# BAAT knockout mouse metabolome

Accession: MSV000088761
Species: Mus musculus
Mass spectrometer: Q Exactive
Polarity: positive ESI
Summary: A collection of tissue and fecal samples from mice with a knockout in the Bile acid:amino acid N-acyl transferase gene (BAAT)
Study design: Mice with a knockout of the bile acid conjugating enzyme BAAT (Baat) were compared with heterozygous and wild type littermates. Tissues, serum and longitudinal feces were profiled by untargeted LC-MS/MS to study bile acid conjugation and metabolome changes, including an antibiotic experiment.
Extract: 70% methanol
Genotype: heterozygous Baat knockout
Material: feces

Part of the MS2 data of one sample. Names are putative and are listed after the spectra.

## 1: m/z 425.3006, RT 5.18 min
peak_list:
  67.0542: 63  # C5H7+
  84.0806: 1000  # C5H10N+
  90.1073: 40
  95.0854: 42  # C7H11+
  98.0239: 31
  119.1595: 33
  211.1487: 30
  233.0509: 37
  250.2144: 39
  278.2104: 130  # C17H28NO2+ loss of C6H13NO3
  379.2945: 72  # C22H39N2O3+ loss of CH2O2
  425.3003: 371  # precursor
## 2: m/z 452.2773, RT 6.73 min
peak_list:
  55.0544: 23
  57.0337: 25
  60.0809: 189  # C3H10N+
  69.0698: 29
  71.0729: 122
  86.0963: 866  # C5H12N+
  98.9840: 85  # H4O4P+
  104.1068: 1000  # C5H14NO+
  124.9997: 633  # C2H6O4P+
  181.0258: 167  # C5H10O5P+
  184.0731: 370  # C5H15NO4P+
  240.0992: 86  # C8H19NO5P+
  311.2573: 41  # C19H35O3+ loss of C2H8NO4P
## 3: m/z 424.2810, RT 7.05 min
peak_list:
  55.0543: 123  # C4H7+
  56.0496: 68  # C3H6N+
  57.0700: 85  # C4H9+
  58.0651: 47  # C3H8N+
  67.0544: 67  # C5H7+
  69.0698: 177  # C5H9+
  70.0653: 65  # C4H8N+
  71.0855: 60  # C5H11+
  81.0696: 122  # C6H9+
  83.0853: 99  # C6H11+
  84.0807: 269  # C5H10N+
  85.0281: 101  # C4H5O2+
  93.0699: 58  # C7H9+
  95.0852: 130  # C7H11+
  97.1012: 49  # C7H13+
  98.9839: 75  # H4O4P+
  105.0698: 48  # C8H9+
  107.0855: 55  # C8H11+
  112.9998: 70  # CH6O4P+
  121.1005: 55  # C9H13+
  149.0959: 223  # C10H13O+
  155.0099: 86  # C3H8O5P+
  190.2026: 41
  252.2680: 1000  # C17H34N+ loss of C3H9O6P
  270.2787: 534  # C17H36NO+ loss of C3H7O5P
  286.3306: 41
  406.2704: 374  # C20H41NO5P+ loss of H2O
  424.2812: 686  # precursor
## 4: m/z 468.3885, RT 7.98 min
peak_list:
  55.0543: 47  # C4H7+
  57.0700: 371  # C4H9+
  69.0698: 58  # C5H9+
  71.0855: 290  # C5H11+
  73.0644: 60  # C4H9O+
  85.1011: 198  # C6H13+
  86.0962: 73
  89.0595: 1000
  104.1069: 219
  117.0907: 44  # C6H13O2+
  124.9996: 65
  133.0856: 372
  177.1118: 148
  257.2466: 98  # C16H33O2+
  283.1738: 232  # C12H27O7+ loss of C12H27N
  363.3103: 40
  377.3896: 40
  451.3628: 333  # C24H51O7+ loss of NH3

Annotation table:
1 (425.3006): The ion is C23H41N2O5+.
2 (452.2773): LPC 13:1, C21H42NO7P, [M+H]+; lysophosphatidylcholine by its class-specific fragments.
3 (424.2810): Ion C20H43NO6P+, likely [M+H]+ of C20H42NO6P; structure open. Likely class: Glycerophospholipids.
4 (468.3885): The ion is C24H54NO7+. Likely class: Organooxygen compounds.
